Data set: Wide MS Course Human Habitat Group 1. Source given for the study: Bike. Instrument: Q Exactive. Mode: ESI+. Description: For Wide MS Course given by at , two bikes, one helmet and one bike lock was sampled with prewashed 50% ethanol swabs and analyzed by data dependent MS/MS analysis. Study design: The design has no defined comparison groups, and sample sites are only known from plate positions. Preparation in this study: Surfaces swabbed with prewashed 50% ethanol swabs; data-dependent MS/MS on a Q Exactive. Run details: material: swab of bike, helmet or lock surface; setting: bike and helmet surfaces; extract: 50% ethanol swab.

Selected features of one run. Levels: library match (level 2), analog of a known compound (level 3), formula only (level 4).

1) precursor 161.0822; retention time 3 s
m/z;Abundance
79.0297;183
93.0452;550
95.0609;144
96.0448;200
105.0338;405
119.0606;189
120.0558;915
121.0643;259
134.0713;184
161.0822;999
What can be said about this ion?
Composition C8H9N4+; not identified further.
Peak formulas, by exact mass: 79.0297 C4H3N2+ (C4H6N2 lost); 93.0452 C5H5N2+ (C3H4N2 lost); 95.0609 C5H7N2+ (C3H2N2 lost); 119.0606 C7H7N2+ (CH2N2 lost); 120.0558 C6H6N3+ (C2H3N lost); 121.0643 C6H7N3+•; 134.0713 C7H8N3+ (HCN lost); 161.0822 precursor

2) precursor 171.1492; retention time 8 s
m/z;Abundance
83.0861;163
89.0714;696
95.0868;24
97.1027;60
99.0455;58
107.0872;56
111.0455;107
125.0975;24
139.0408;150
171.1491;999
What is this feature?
Likely formula C9H18N2O ([M+H]+, ion C9H19N2O+).
Peak formulas, by exact mass: 83.0861 C6H11+ (C3H8N2O lost); 89.0714 C3H9N2O+ (C6H10 lost); 171.1491 precursor
Ranked candidates for C9H18N2O [M+H]+: 3-Cyclohexyl-1,1-dimethylurea, CN(C)C(=O)NC1CCCCC1, p=25%; 1-Cyclohexyl-3-ethylurea, CCNC(=O)NC1CCCCC1, p=5%; other, p=70%

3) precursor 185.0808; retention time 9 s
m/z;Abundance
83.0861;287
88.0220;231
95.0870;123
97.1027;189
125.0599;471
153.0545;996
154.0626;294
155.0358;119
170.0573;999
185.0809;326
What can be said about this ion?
Likely formula C9H12O4 ([M+H]+, ion C9H13O4+). Likely class: Phenols.
Peak formulas, by exact mass: 83.0861 C6H11+; 125.0599 C7H9O2+ (C2H4O2 lost); 153.0545 C8H9O3+ (CH4O lost); 154.0626 C8H10O3+•; 170.0573 C8H10O4+•; 185.0809 precursor

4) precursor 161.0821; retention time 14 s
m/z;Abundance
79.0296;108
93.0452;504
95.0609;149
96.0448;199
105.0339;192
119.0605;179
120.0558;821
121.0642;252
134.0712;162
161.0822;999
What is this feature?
Composition C8H9N4+; not identified further.
Peak formulas, by exact mass: 79.0296 C4H3N2+ (C4H6N2 lost); 93.0452 C5H5N2+ (C3H4N2 lost); 95.0609 C5H7N2+ (C3H2N2 lost); 119.0605 C7H7N2+ (CH2N2 lost); 120.0558 C6H6N3+ (C2H3N lost); 121.0642 C6H7N3+•; 134.0712 C7H8N3+ (HCN lost); 161.0822 precursor

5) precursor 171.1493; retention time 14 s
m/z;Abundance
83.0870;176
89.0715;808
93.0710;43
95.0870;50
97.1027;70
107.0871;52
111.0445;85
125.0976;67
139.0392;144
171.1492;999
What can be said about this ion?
Likely formula C9H18N2O ([M+H]+, ion C9H19N2O+).
Peak formulas, by exact mass: 89.0715 C3H9N2O+ (C6H10 lost); 171.1492 precursor
Ranked candidates for C9H18N2O [M+H]+: 3-Cyclohexyl-1,1-dimethylurea, CN(C)C(=O)NC1CCCCC1, p=25%; 1-Cyclohexyl-3-ethylurea, CCNC(=O)NC1CCCCC1, p=5%; other, p=70%

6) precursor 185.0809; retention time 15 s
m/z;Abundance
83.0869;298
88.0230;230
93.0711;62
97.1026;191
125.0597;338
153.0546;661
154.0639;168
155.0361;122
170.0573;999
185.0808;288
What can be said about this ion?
Likely formula C9H12O4 ([M+H]+, ion C9H13O4+). Likely class: Phenols.
Peak formulas, by exact mass: 125.0597 C7H9O2+ (C2H4O2 lost); 153.0546 C8H9O3+ (CH4O lost); 170.0573 C8H10O4+•; 185.0808 precursor

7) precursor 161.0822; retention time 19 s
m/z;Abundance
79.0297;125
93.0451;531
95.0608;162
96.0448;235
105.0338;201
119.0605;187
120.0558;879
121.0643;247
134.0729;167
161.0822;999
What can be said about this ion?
Composition C8H9N4+; not identified further.
Peak formulas, by exact mass: 79.0297 C4H3N2+ (C4H6N2 lost); 93.0451 C5H5N2+ (C3H4N2 lost); 95.0608 C5H7N2+ (C3H2N2 lost); 119.0605 C7H7N2+ (CH2N2 lost); 120.0558 C6H6N3+ (C2H3N lost); 121.0643 C6H7N3+•; 161.0822 precursor

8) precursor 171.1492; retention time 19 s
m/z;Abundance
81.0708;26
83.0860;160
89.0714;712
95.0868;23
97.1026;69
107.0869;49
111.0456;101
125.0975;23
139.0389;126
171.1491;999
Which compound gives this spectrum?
Likely formula C9H18N2O ([M+H]+, ion C9H19N2O+).
Peak formulas, by exact mass: 83.0860 C6H11+ (C3H8N2O lost); 89.0714 C3H9N2O+ (C6H10 lost); 171.1491 precursor
Ranked candidates for C9H18N2O [M+H]+: 3-Cyclohexyl-1,1-dimethylurea, CN(C)C(=O)NC1CCCCC1, p=25%; 1-Cyclohexyl-3-ethylurea, CCNC(=O)NC1CCCCC1, p=5%; other, p=70%

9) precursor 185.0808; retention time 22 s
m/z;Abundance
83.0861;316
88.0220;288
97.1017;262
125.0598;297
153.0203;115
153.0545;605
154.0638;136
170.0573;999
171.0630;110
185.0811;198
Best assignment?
Likely formula C9H12O4 ([M+H]+, ion C9H13O4+). Likely class: Phenols.
Peak formulas, by exact mass: 83.0861 C6H11+; 97.1017 C7H13+ (C2O4 lost); 125.0598 C7H9O2+ (C2H4O2 lost); 153.0545 C8H9O3+ (CH4O lost); 170.0573 C8H10O4+•; 185.0811 precursor

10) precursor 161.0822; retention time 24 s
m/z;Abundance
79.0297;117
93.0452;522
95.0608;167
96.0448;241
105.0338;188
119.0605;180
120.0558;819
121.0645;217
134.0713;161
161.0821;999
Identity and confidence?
Composition C8H9N4+; not identified further.
Peak formulas, by exact mass: 79.0297 C4H3N2+ (C4H6N2 lost); 93.0452 C5H5N2+ (C3H4N2 lost); 95.0608 C5H7N2+ (C3H2N2 lost); 119.0605 C7H7N2+ (CH2N2 lost); 120.0558 C6H6N3+ (C2H3N lost); 134.0713 C7H8N3+ (HCN lost); 161.0821 precursor

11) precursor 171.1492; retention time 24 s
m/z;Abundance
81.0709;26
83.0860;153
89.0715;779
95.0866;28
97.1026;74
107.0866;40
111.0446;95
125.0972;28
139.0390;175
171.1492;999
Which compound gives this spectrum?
Likely formula C9H18N2O ([M+H]+, ion C9H19N2O+).
Peak formulas, by exact mass: 83.0860 C6H11+ (C3H8N2O lost); 89.0715 C3H9N2O+ (C6H10 lost); 171.1492 precursor
Ranked candidates for C9H18N2O [M+H]+: 3-Cyclohexyl-1,1-dimethylurea, CN(C)C(=O)NC1CCCCC1, p=25%; 1-Cyclohexyl-3-ethylurea, CCNC(=O)NC1CCCCC1, p=5%; other, p=70%

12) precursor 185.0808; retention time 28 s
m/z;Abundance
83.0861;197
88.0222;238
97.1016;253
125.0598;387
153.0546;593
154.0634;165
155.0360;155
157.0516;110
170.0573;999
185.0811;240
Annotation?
Likely formula C9H12O4 ([M+H]+, ion C9H13O4+). Likely class: Phenols.
Peak formulas, by exact mass: 83.0861 C6H11+; 97.1016 C7H13+ (C2O4 lost); 125.0598 C7H9O2+ (C2H4O2 lost); 153.0546 C8H9O3+ (CH4O lost); 154.0634 C8H10O3+•; 170.0573 C8H10O4+•; 185.0811 precursor

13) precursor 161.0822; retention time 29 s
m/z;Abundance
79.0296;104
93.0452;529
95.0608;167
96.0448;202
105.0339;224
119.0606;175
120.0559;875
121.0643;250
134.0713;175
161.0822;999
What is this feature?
Composition C8H9N4+; not identified further.
Peak formulas, by exact mass: 79.0296 C4H3N2+ (C4H6N2 lost); 93.0452 C5H5N2+ (C3H4N2 lost); 95.0608 C5H7N2+ (C3H2N2 lost); 119.0606 C7H7N2+ (CH2N2 lost); 120.0559 C6H6N3+ (C2H3N lost); 121.0643 C6H7N3+•; 134.0713 C7H8N3+ (HCN lost); 161.0822 precursor

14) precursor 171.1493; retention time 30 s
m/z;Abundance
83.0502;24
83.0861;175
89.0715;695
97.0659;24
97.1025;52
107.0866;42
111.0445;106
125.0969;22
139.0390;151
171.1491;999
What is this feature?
Likely formula C9H18N2O ([M+H]+, ion C9H19N2O+).
Peak formulas, by exact mass: 83.0861 C6H11+ (C3H8N2O lost); 89.0715 C3H9N2O+ (C6H10 lost); 171.1491 precursor
Ranked candidates for C9H18N2O [M+H]+: 3-Cyclohexyl-1,1-dimethylurea, CN(C)C(=O)NC1CCCCC1, p=25%; 1-Cyclohexyl-3-ethylurea, CCNC(=O)NC1CCCCC1, p=5%; other, p=70%

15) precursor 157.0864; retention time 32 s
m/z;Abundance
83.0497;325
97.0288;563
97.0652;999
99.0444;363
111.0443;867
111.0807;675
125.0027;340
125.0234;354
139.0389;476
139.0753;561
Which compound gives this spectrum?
Composition C8H13O3+; not identified further.
Peak formulas, by exact mass: 83.0497 C5H7O+ (C3H6O2 lost); 97.0288 C5H5O2+ (C3H8O lost); 97.0652 C6H9O+ (C2H4O2 lost); 99.0444 C5H7O2+ (C3H6O lost); 111.0443 C6H7O2+ (C2H6O lost); 111.0807 C7H11O+ (CH2O2 lost); 139.0753 C8H11O2+ (H2O lost)

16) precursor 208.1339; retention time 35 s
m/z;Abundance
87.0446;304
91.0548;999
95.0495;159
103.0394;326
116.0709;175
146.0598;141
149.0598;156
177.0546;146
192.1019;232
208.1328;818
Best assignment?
Composition C12H18NO2+; not identified further.
Peak formulas, by exact mass: 87.0446 C4H7O2+; 91.0548 C7H7+; 95.0495 C6H7O+; 116.0709 C5H10NO2+ (C7H8 lost); 146.0598 C9H8NO+ (C3H10O lost); 149.0598 C9H9O2+ (C3H9N lost); 192.1019 C11H14NO2+ (CH4 lost); 208.1328 precursor

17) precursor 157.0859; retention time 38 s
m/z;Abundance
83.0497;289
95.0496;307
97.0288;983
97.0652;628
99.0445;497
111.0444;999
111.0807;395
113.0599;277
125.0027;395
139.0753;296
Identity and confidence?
Composition C8H13O3+; not identified further.
Peak formulas, by exact mass: 83.0497 C5H7O+ (C3H6O2 lost); 95.0496 C6H7O+ (C2H6O2 lost); 97.0288 C5H5O2+ (C3H8O lost); 97.0652 C6H9O+ (C2H4O2 lost); 99.0445 C5H7O2+ (C3H6O lost); 111.0444 C6H7O2+ (C2H6O lost); 111.0807 C7H11O+ (CH2O2 lost); 113.0599 C6H9O2+ (C2H4O lost); 139.0753 C8H11O2+ (H2O lost)

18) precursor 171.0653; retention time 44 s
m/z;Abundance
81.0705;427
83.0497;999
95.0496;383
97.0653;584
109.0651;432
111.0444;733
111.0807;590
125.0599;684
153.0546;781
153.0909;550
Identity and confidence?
Composition C8H11O4+; not identified further.
Peak formulas, by exact mass: 81.0705 C6H9+ (C2H2O4 lost); 83.0497 C5H7O+ (C3H4O3 lost); 95.0496 C6H7O+ (C2H4O3 lost); 97.0653 C6H9O+ (C2H2O3 lost); 109.0651 C7H9O+ (CH2O3 lost); 111.0444 C6H7O2+ (C2H4O2 lost); 125.0599 C7H9O2+ (CH2O2 lost); 153.0546 C8H9O3+ (H2O lost)

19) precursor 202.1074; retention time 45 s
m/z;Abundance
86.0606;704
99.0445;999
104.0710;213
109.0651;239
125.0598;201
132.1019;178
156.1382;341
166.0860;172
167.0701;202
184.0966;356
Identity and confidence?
Composition C9H16NO4+; not identified further. Possibly formed in the source.
Peak formulas, by exact mass: 86.0606 C4H8NO+; 99.0445 C5H7O2+; 104.0710 C4H10NO2+ (C5H6O2 lost); 109.0651 C7H9O+ (C2H7NO3 lost); 125.0598 C7H9O2+ (C2H7NO2 lost); 132.1019 C6H14NO2+ (C3H2O2 lost); 166.0860 C9H12NO2+ (2 H2O lost); 167.0701 C9H11O3+ (H2O + NH3 lost); 184.0966 C9H14NO3+ (H2O lost)

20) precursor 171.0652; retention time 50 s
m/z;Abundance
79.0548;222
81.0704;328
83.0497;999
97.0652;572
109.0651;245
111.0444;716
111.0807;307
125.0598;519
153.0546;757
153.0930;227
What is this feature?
Composition C8H11O4+; not identified further.
Peak formulas, by exact mass: 79.0548 C6H7+ (C2H4O4 lost); 81.0704 C6H9+ (C2H2O4 lost); 83.0497 C5H7O+ (C3H4O3 lost); 97.0652 C6H9O+ (C2H2O3 lost); 109.0651 C7H9O+ (CH2O3 lost); 111.0444 C6H7O2+ (C2H4O2 lost); 125.0598 C7H9O2+ (CH2O2 lost); 153.0546 C8H9O3+ (H2O lost)

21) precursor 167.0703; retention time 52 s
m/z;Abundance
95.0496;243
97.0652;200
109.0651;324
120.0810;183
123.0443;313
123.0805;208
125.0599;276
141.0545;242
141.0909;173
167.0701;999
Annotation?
The ion is best explained as C9H11O3+.
Peak formulas, by exact mass: 95.0496 C6H7O+ (C3H4O2 lost); 97.0652 C6H9O+ (C3H2O2 lost); 109.0651 C7H9O+ (C2H2O2 lost); 123.0443 C7H7O2+ (C2H4O lost); 125.0599 C7H9O2+ (C2H2O lost); 141.0545 C7H9O3+ (C2H2 lost); 167.0701 precursor

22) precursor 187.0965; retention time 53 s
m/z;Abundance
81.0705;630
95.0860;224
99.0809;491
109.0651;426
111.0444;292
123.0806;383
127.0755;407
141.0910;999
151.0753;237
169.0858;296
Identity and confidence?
Likely formula C9H14O4 ([M+H]+, ion C9H15O4+).
Peak formulas, by exact mass: 81.0705 C6H9+; 95.0860 C7H11+ (C2H4O4 lost); 99.0809 C6H11O+ (C3H4O3 lost); 109.0651 C7H9O+ (C2H6O3 lost); 111.0444 C6H7O2+ (C3H8O2 lost); 127.0755 C7H11O2+ (C2H4O2 lost); 141.0910 C8H13O2+ (CH2O2 lost); 151.0753 C9H11O2+ (2 H2O lost); 169.0858 C9H13O3+ (H2O lost)

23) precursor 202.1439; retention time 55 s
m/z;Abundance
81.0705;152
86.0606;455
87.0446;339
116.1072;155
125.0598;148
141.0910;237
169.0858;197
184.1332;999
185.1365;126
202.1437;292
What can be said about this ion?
Likely formula C10H19NO3 ([M+H]+, ion C10H20NO3+).
Peak formulas, by exact mass: 81.0705 C6H9+; 86.0606 C4H8NO+; 87.0446 C4H7O2+; 116.1072 C6H14NO+ (C4H6O2 lost); 125.0598 C7H9O2+ (C3H11NO lost); 141.0910 C8H13O2+ (C2H7NO lost); 184.1332 C10H18NO2+ (H2O lost); 202.1437 precursor

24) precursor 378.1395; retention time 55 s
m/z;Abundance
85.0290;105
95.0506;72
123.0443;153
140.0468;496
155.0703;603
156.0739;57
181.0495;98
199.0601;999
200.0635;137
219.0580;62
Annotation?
[M+NH4]+ of C15H20O10: Glucosyringic acid, COc1cc(C(=O)O)cc(OC)c1OC1OC(CO)C(O)C(O)C1O, or an isomer much like it. Likely class: Tannins.
Peak formulas, by exact mass: 85.0290 C4H5O2+; 123.0443 C7H7O2+; 140.0468 C7H8O3+•; 155.0703 C8H11O3+; 181.0495 C9H9O4+; 199.0601 C9H11O5+
Ranked candidates for C15H20O10 [M+NH4]+: Glucosyringic acid, COc1cc(C(=O)O)cc(OC)c1OC1OC(CO)C(O)C(O)C1O, p=40%; Benzoic acid + 1O, 2MeO, O-Hex, COc1cc(C(=O)OC2OC(CO)C(O)C(O)C2O)cc(OC)c1O, p=12%; other, p=48%

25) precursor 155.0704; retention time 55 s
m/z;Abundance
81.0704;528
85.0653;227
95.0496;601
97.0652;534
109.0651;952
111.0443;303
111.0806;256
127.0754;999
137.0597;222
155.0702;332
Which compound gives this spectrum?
Composition C8H11O3+; not identified further. Possibly formed in the source.
Peak formulas, by exact mass: 81.0704 C6H9+ (C2H2O3 lost); 85.0653 C5H9O+ (C3H2O2 lost); 95.0496 C6H7O+ (C2H4O2 lost); 97.0652 C6H9O+ (C2H2O2 lost); 109.0651 C7H9O+ (CH2O2 lost); 111.0443 C6H7O2+ (C2H4O lost); 111.0806 C7H11O+ (CO2 lost); 127.0754 C7H11O2+ (CO lost); 137.0597 C8H9O2+ (H2O lost); 155.0702 precursor

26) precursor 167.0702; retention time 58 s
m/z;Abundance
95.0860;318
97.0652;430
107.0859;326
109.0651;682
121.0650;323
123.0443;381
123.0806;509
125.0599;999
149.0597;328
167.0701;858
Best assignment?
Level 4: C9H11O3+.
Peak formulas, by exact mass: 95.0860 C7H11+ (C2O3 lost); 97.0652 C6H9O+ (C3H2O2 lost); 109.0651 C7H9O+ (C2H2O2 lost); 121.0650 C8H9O+ (CH2O2 lost); 123.0443 C7H7O2+ (C2H4O lost); 125.0599 C7H9O2+ (C2H2O lost); 149.0597 C9H9O2+ (H2O lost); 167.0701 precursor

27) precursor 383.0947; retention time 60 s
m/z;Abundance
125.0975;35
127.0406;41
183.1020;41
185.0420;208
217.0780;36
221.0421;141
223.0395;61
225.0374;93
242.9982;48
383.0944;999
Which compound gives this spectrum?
Likely formula C15H20O10 ([M+Na]+, ion C15H20NaO10+).
Peak formulas, by exact mass: 183.1020 C10H15O3+; 185.0420 C6H10NaO5+; 221.0421 C9H10NaO5+; 225.0374 C8H10NaO6+; 383.0944 precursor
Ranked candidates for C15H20O10 [M+Na]+: Glucosyringic acid, COc1cc(C(=O)O)cc(OC)c1OC1OC(CO)C(O)C(O)C1O, p=6%; Benzoic acid + 1O, 2MeO, O-Hex, COc1cc(C(=O)OC2OC(CO)C(O)C(O)C2O)cc(OC)c1O, p=6%; other, p=88%

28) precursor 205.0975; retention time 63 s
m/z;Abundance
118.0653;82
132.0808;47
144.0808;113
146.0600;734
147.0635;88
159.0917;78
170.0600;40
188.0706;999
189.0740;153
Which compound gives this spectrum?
[M+H]+ of Tryptophan (C11H12N2O2); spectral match. NC(Cc1c[nH]c2ccccc12)C(=O)O The spectrum does not separate it from O=C(O)CNCc1c[nH]c2ccccc12. Compound class: Organoheterocyclic compounds / Indoles and derivatives.
Peak formulas, by exact mass: 118.0653 C8H8N+ (C3H5NO2 lost); 132.0808 C9H10N+ (C2H3NO2 lost); 144.0808 C10H10N+ (CH3NO2 lost); 146.0600 C9H8NO+ (C2H5NO lost); 159.0917 C10H11N2+ (CH2O2 lost); 170.0600 C11H8NO+ (H2O + NH3 lost); 188.0706 C11H10NO2+ (NH3 lost)

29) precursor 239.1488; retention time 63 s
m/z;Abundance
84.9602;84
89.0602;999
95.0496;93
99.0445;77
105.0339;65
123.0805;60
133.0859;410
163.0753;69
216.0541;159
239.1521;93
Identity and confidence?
Composition C10H23O6+; not identified further. Possibly formed in the source.
Peak formulas, by exact mass: 89.0602 C4H9O2+; 95.0496 C6H7O+; 99.0445 C5H7O2+; 105.0339 C7H5O+; 133.0859 C6H13O3+

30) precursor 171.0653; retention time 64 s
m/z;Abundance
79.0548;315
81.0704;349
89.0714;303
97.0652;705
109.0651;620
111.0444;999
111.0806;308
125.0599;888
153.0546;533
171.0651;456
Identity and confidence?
Likely formula C8H10O4 ([M+H]+, ion C8H11O4+).
Peak formulas, by exact mass: 79.0548 C6H7+ (C2H4O4 lost); 81.0704 C6H9+ (C2H2O4 lost); 97.0652 C6H9O+ (C2H2O3 lost); 109.0651 C7H9O+ (CH2O3 lost); 111.0444 C6H7O2+ (C2H4O2 lost); 125.0599 C7H9O2+ (CH2O2 lost); 153.0546 C8H9O3+ (H2O lost); 171.0651 precursor

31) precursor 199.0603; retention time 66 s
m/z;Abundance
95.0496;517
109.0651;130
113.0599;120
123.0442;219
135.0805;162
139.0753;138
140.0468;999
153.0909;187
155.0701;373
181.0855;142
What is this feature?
Composition C9H11O5+; not identified further. Likely class: Benzene and substituted derivatives.
Peak formulas, by exact mass: 95.0496 C6H7O+; 109.0651 C7H9O+ (C2H2O4 lost); 113.0599 C6H9O2+ (C3H2O3 lost); 123.0442 C7H7O2+ (C2H4O3 lost); 140.0468 C7H8O3+•; 155.0701 C8H11O3+ (CO2 lost)

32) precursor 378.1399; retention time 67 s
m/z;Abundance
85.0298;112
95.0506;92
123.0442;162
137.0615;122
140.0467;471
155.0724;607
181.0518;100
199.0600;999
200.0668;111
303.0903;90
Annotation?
Composition C15H24NO10+; not identified further. Likely class: Tannins.
Peak formulas, by exact mass: 123.0442 C7H7O2+; 140.0467 C7H8O3+•; 155.0724 C11H9N+•; 181.0518 C12H7NO+•; 199.0600 C9H11O5+

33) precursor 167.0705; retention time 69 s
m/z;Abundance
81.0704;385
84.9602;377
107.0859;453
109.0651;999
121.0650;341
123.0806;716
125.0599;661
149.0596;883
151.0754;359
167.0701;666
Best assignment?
Composition C9H11O3+; not identified further.
Peak formulas, by exact mass: 81.0704 C6H9+ (C3H2O3 lost); 109.0651 C7H9O+ (C2H2O2 lost); 121.0650 C8H9O+ (CH2O2 lost); 125.0599 C7H9O2+ (C2H2O lost); 149.0596 C9H9O2+ (H2O lost); 167.0701 precursor

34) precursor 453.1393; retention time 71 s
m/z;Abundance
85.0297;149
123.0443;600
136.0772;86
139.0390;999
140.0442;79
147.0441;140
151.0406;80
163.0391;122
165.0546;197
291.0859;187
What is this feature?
Likely formula C21H24O11 ([M+H]+, ion C21H25O11+). Likely class: Flavonoids.
Peak formulas, by exact mass: 123.0443 C7H7O2+; 139.0390 C7H7O3+; 147.0441 C9H7O2+; 163.0391 C9H7O3+; 165.0546 C9H9O3+; 291.0859 C15H15O6+
Ranked candidates for C21H24O11 [M+H]+: Catechin 7-O-glucopyranoside, OCC1OC(Oc2cc(O)c3c(c2)OC(c2ccc(O)c(O)c2)C(O)C3)C(O)C(O)C1O, p=50%; Catechin-5-O-glucoside, OCC1OC(Oc2cc(O)cc3c2CC(O)C(c2ccc(O)c(O)c2)O3)C(O)C(O)C1O, p=17%; Catechin 4'-O-glucopyranoside, OCC1OC(Oc2ccc(C3Oc4cc(O)cc(O)c4CC3O)cc2O)C(O)C(O)C1O, p=7%; Catechin 3'-glucoside, OCC1OC(Oc2cc(C3Oc4cc(O)cc(O)c4CC3O)ccc2O)C(O)C(O)C1O, p=5%; other, p=21%

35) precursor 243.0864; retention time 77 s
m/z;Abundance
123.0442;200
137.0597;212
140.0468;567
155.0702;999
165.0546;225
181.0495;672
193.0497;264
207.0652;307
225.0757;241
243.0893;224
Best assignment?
Likely formula C11H14O6 ([M+H]+, ion C11H15O6+). Likely class: Organooxygen compounds.
Peak formulas, by exact mass: 123.0442 C7H7O2+; 137.0597 C8H9O2+; 140.0468 C7H8O3+•; 155.0702 C8H11O3+ (C3H4O3 lost); 165.0546 C9H9O3+ (C2H6O3 lost); 181.0495 C9H9O4+ (C2H6O2 lost); 193.0497 C10H9O4+ (CH6O2 lost); 207.0652 C11H11O4+ (2 H2O lost); 225.0757 C11H13O5+ (H2O lost)
Ranked candidates for C11H14O6 [M+H]+: 2,3-dihydroxy-1-(4-hydroxy-3,5-dimethoxyphenyl)propan-1-one, COc1cc(C(=O)C(O)CO)cc(OC)c1O, p=48%; methyl 2-hydroxy-2-(4-hydroxy-3,5-dimethoxyphenyl)acetate, COC(=O)C(O)c1cc(OC)c(O)c(OC)c1, p=4%; other, p=48%

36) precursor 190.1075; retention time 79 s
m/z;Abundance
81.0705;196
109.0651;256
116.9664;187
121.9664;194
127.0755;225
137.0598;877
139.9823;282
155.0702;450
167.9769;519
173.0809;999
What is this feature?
Likely formula C8H12O4 ([M+NH4]+, ion C8H16NO4+).
Peak formulas, by exact mass: 81.0705 C6H9+; 109.0651 C7H9O+ (CH7NO3 lost); 127.0755 C7H11O2+ (CH5NO2 lost); 137.0598 C8H9O2+ (2 H2O + NH3 lost); 155.0702 C8H11O3+ (H2O + NH3 lost); 173.0809 C8H13O4+ (NH3 lost)

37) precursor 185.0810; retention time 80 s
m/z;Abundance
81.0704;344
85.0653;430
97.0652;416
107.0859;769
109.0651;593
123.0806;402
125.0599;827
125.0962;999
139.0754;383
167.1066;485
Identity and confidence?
Composition C9H13O4+; not identified further.
Peak formulas, by exact mass: 81.0704 C6H9+; 85.0653 C5H9O+; 97.0652 C6H9O+ (C3H4O3 lost); 107.0859 C8H11+ (CH2O4 lost); 109.0651 C7H9O+ (C2H4O3 lost); 125.0599 C7H9O2+ (C2H4O2 lost); 139.0754 C8H11O2+ (CH2O2 lost)

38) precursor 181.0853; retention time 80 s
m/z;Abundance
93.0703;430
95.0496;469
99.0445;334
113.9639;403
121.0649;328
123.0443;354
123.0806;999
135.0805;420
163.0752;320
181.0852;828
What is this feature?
Composition C10H13O3+; not identified further.
Peak formulas, by exact mass: 93.0703 C7H9+ (C3H4O3 lost); 95.0496 C6H7O+ (C4H6O2 lost); 99.0445 C5H7O2+ (C5H6O lost); 121.0649 C8H9O+ (C2H4O2 lost); 123.0443 C7H7O2+ (C3H6O lost); 135.0805 C9H11O+ (CH2O2 lost); 163.0752 C10H11O2+ (H2O lost); 181.0852 precursor
